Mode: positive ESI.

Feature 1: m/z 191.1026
82.065 463 C5H8N+
84.081 113 C5H10N+
100.076 24 C5H10NO+
110.060 12 C6H8NO+
128.070 999 C6H10NO2+
156.065 11 C7H10NO3+
173.092 46 C7H13N2O3+
174.076 33 C7H12NO4+
191.102 56 C7H15N2O4+ (precursor)
What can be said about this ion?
Level 2: 2,6-diaminopimelic acid | C7H14N2O4 | [M+H]+ | NC(CCCC(N)C(=O)O)C(=O)O. Eluted at 8.0 min.

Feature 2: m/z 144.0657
70.065 179 C4H8N+
81.112 58
98.060 999 C5H8NO+
144.065 267 C6H10NO3+ (precursor)
What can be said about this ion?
Ion C6H10NO3+, likely [M+H]+ of C6H9NO3; structure open. Likely class: Carboxylic acids and derivatives. Eluted at 6.3 min.

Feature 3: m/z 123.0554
61.986 65
80.049 575 C5H6N+
96.044 189 C5H6NO+
123.055 999 C6H7N2O+ (precursor)
Identity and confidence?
Ion C6H7N2O+, likely [M+H]+ of C6H6N2O; structure open. Eluted at 14.0 min.
Structure candidates for C6H6N2O [M+H]+, most likely first: Nicotinamide, NC(=O)c1cccnc1: 32%; Isonicotinamide, NC(=O)c1ccncc1: 15%; none of these: 53%

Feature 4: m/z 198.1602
70.065 394 C4H8N+
96.044 487 C5H6NO+
96.081 108 C6H10N+
98.060 280 C5H8NO+
113.107 257 C6H13N2+
124.075 805 C7H10NO+
126.091 999 C7H12NO+
169.133 513 C9H17N2O+
180.149 97 C10H18N3+
198.159 594 C10H20N3O+ (precursor)
Best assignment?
Best ion formula, uncertain: C10H20N3O+. Eluted at 5.8 min.

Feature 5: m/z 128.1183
62.088 44
83.060 999 C4H7N2+
99.091 121 C5H11N2+
111.092 894 C6H11N2+
118.013 48
What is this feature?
Ion C6H14N3+, likely [M+H]+ of C6H13N3; structure open. Eluted at 5.7 min.

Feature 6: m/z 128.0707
58.890 62
82.065 999 C5H8N+
83.060 346
111.092 330
125.849 56
128.070 345 C6H10NO2+ (precursor)
Best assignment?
The ion is C6H10NO2+. Likely class: Carboxylic acids and derivatives. Possibly formed in the source. Eluted at 8.5 min.

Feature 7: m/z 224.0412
65.081 39
65.940 37
67.891 39
88.021 999 C3H6NS+
134.027 591 C4H8NO2S+
Which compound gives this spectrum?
The ion is C7H14NO3S2+. Likely class: Carboxylic acids and derivatives. Eluted at 3.6 min.

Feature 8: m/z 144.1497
62.043 53
68.088 71
70.065 282 C4H8N+
72.081 386 C4H10N+
84.081 999 C5H10N+
101.107 72 C5H13N2+
115.123 92 C6H15N2+
127.123 498 C7H15N2+
134.881 55
144.149 66 C7H18N3+ (precursor)
What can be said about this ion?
Ion C7H18N3+, likely [M+H]+ of C7H17N3; structure open. Eluted at 12.7 min.

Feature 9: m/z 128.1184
60.013 50
68.896 44
82.065 138 C5H8N+
83.060 999 C4H7N2+
99.091 83 C5H11N2+
101.979 43
111.091 985 C6H11N2+
128.118 77 C6H14N3+ (precursor)
Best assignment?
Ion C6H14N3+, likely [M+H]+ of C6H13N3; structure open. Eluted at 6.2 min.

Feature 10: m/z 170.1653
70.065 356 C4H8N+
72.081 223 C4H10N+
82.065 149 C5H8N+
84.081 999 C5H10N+
85.076 115 C4H9N2+
98.096 150 C6H12N+
111.092 140 C6H11N2+
127.123 262 C7H15N2+
141.138 108 C8H17N2+
170.165 155 C9H20N3+ (precursor)
Which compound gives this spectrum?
Ion C9H20N3+, likely [M+H]+ of C9H19N3; structure open. Eluted at 9.1 min.

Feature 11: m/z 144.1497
68.049 28
70.065 256 C4H8N+
72.081 351 C4H10N+
84.081 999 C5H10N+
96.080 26
98.096 29
101.107 81 C5H13N2+
115.122 36
127.123 588 C7H15N2+
144.149 78 C7H18N3+ (precursor)
Identity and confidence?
Ion C7H18N3+, likely [M+H]+ of C7H17N3; structure open. Eluted at 12.1 min.

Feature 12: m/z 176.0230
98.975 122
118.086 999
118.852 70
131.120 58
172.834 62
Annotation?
No annotation. Eluted at 12.9 min.

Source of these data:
Instrument: Thermo Fusion
Sample: method: positive ion mode; material: metabolite standards; run type: standard
Study: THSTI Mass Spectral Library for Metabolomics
